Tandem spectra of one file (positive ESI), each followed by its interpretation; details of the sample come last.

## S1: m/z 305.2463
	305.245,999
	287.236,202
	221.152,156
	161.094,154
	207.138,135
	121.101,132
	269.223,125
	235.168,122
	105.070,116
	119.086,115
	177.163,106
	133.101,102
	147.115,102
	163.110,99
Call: Ion formula C20H33O2+; adduct and structure open. Confidence 1.00. RT 460 s.
Peak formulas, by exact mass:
  105.070 C8H9+
  119.086 C9H11+
  121.101 C9H13+
  133.101 C10H13+
  147.115 C11H15+
  163.110 C11H15O+
  177.163 C13H21+
  207.138 C13H19O2+ loss of C7H14
  221.152 C14H21O2+ loss of C6H12
  235.168 C15H23O2+ loss of C5H10
  287.236 C20H31O+ loss of H2O
  305.245 C20H33O2+ (precursor)

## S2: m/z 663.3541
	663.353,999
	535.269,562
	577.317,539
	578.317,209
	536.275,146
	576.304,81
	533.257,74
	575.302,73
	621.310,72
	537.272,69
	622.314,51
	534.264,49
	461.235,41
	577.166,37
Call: Ion C38H44FN8O2+; neutral C38H43FN8O2, RDBE 21; structure open. RT 605 s.
Peak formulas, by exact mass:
  535.269 C31H32FN8+
  575.302 C34H36FN8+ loss of C4H8O2
  576.304 C34H38N7O2+ loss of C4H6FN
  577.317 C34H38FN8+ loss of C4H6O2
  621.310 C35H38FN8O2+ loss of C3H6
  663.353 C38H44FN8O2+ (precursor)

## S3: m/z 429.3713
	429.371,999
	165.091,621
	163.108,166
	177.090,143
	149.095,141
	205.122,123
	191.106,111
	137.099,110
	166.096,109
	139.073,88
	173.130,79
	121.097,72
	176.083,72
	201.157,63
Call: Ion formula C29H49O2+; adduct and structure open. Confidence 0.99. RT 625 s.
Peak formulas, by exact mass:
  149.095 C10H13O+
  165.091 C10H13O2+
  176.083 C11H12O2+•
  177.090 C11H13O2+
  191.106 C12H15O2+
  205.122 C13H17O2+
  429.371 C29H49O2+ (precursor)

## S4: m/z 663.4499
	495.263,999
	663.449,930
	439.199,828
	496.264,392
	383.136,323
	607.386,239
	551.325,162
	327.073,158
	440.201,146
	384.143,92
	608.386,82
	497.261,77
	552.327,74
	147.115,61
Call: Neutral formula C42H63O4P ([M+H]+); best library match Tris(2,4-di-tert-butylphenyl)phosphate, SMILES CC(C)(C)c1ccc(OP(=O)(Oc2ccc(C(C)(C)C)cc2C(C)(C)C)Oc2ccc(C(C)(C)C)cc2C(C)(C)C)c(C(C)(C)C)c1. Regioisomers cannot be ruled out by MS2. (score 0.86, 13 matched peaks). RT 703 s.
Peak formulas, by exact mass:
  495.263 C30H40O4P+
  551.325 C34H48O4P+
  663.449 C42H64O4P+ (precursor)

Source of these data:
Organism or sample type: Alcyonacea (coral)
MS platform: maXis 4G
Study design: Extracts of coral samples and some cyanobacterial collections were profiled by LC-MS/MS for a GNPS molecular networking survey.
Preparation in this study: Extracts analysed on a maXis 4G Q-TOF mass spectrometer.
Sample metadata: method: maXis 4G, LC-MS/MS; material: coral extract
Dataset: SIO coral
